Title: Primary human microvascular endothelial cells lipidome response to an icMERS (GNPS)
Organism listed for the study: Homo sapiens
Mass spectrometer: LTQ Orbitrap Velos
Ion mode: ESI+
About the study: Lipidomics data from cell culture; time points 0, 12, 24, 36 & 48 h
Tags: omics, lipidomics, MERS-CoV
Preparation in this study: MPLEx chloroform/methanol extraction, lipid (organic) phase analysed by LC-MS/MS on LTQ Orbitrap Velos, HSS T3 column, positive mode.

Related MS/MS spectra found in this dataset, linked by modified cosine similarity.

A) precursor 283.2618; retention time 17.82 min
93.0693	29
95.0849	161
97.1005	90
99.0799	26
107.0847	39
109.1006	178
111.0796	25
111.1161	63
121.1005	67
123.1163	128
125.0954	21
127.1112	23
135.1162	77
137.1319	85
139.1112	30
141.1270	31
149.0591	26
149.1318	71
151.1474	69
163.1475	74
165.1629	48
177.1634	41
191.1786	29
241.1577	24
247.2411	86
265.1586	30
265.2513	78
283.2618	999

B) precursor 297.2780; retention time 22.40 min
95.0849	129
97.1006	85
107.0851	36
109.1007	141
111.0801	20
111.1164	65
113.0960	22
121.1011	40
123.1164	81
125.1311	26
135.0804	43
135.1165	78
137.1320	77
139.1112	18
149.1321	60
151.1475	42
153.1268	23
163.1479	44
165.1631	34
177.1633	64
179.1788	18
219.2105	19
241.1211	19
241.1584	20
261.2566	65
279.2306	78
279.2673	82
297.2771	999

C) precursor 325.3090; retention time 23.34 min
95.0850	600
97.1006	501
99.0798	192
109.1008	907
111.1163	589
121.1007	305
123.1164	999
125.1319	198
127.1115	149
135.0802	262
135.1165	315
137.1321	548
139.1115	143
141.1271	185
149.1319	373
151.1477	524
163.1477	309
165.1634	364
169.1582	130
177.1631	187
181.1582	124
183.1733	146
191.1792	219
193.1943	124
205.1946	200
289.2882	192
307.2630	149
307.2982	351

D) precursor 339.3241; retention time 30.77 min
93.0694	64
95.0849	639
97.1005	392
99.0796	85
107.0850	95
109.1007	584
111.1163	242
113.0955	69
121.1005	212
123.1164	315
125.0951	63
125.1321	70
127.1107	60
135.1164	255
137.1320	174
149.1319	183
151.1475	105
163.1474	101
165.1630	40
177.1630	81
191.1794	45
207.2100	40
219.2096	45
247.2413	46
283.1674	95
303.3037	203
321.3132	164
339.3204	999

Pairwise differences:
A to D: +56.0623, +C4H8
C to D: +14.0151, +CH2
B to D: +42.0461, +C3H6

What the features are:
D: Tentative: FA 22:1 (C22H42O2, [M+H]+). Compound class: fatty acid.
A: Peaks explained: 123.1163 C9H15+, 109.1006 C8H13+, 97.1005 C7H13+, 95.0849 C7H11+. Ion C18H35O2+, likely [M+H]+ of C18H34O2; structure open. Estimated probability 0.92.
C: Ion C21H41O2+, likely [M+H]+ of C21H40O2; structure open.
B: Formula C19H36O2, ion [M+H]+. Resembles Lactobacillic acid (C(CCCCC(=O)O)CCCCC1CC1CCCCCC) but not peak for peak; possibly an isomer. (Fatty Acyls)
